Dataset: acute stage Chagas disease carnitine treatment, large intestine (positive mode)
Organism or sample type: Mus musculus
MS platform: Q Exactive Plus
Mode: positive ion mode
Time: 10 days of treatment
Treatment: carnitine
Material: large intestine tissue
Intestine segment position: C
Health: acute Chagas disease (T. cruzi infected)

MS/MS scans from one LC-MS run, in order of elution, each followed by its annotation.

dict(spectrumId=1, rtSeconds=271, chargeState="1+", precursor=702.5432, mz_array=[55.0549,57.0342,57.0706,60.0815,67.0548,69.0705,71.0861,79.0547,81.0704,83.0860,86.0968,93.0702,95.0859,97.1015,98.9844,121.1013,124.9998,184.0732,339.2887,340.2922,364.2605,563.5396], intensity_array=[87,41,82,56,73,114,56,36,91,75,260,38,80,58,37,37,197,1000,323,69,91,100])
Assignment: The ion is C39H77NO7P+. Estimated probability 0.97.
Assigned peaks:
- 563.5396 C37H71O3+ (C2H6NO4P lost)
- 364.2605 C18H39NO4P+
- 339.2887 C21H39O3+
- 184.0732 C5H15NO4P+
- 124.9998 C2H6O4P+
- 97.1015 C7H13+
- 95.0859 C7H11+
- 86.0968 C5H12N+
- 83.0860 C6H11+
- 81.0704 C6H9+
- 71.0861 C5H11+
- 69.0705 C5H9+
- 67.0548 C5H7+
- 60.0815 C3H10N+
- 57.0706 C4H9+
- 57.0342 C3H5O+
- 55.0549 C4H7+

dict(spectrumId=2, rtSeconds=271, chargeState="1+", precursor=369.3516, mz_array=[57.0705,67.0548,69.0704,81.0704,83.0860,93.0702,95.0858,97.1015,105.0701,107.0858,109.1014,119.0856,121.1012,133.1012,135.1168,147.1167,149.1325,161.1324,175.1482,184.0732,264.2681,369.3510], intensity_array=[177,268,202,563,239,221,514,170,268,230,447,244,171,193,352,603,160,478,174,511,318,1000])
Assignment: Formula only (level 4): ion C27H45+; adduct uncertain.
Assigned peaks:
- 369.3510 C27H45+ precursor
- 175.1482 C13H19+ (C14H26 lost)
- 161.1324 C12H17+
- 149.1325 C11H17+
- 147.1167 C11H15+
- 135.1168 C10H15+
- 133.1012 C10H13+
- 121.1012 C9H13+
- 119.0856 C9H11+
- 109.1014 C8H13+
- 107.0858 C8H11+
- 105.0701 C8H9+
- 97.1015 C7H13+
- 95.0858 C7H11+
- 93.0702 C7H9+
- 83.0860 C6H11+
- 81.0704 C6H9+
- 69.0704 C5H9+
- 67.0548 C5H7+
- 57.0705 C4H9+

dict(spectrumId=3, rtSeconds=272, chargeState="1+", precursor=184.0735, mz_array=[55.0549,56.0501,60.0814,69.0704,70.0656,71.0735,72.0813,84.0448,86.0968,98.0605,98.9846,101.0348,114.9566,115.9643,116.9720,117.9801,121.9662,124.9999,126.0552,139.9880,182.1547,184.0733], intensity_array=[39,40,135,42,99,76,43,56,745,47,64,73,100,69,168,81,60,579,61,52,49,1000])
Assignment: The ion is C5H15NO4P+. Possibly formed in the source. Estimated probability 1.00.
Assigned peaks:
- 184.0733 C5H15NO4P+ precursor
- 124.9999 C2H6O4P+ (C3H9N lost)
- 98.9846 H4O4P+ (C5H11N lost)
- 98.0605 C5H8NO+ (H7O3P lost)
- 86.0968 C5H12N+ (H3PO4 lost)
- 84.0448 C4H6NO+ (CH9O3P lost)
- 72.0813 C4H10N+ (CH5O4P lost)
- 70.0656 C4H8N+ (CH7O4P lost)
- 69.0704 C5H9+ (H6NO4P lost)
- 60.0814 C3H10N+ (C2H5O4P lost)
- 56.0501 C3H6N+ (C2H9O4P lost)
- 55.0549 C4H7+ (CH8NO4P lost)
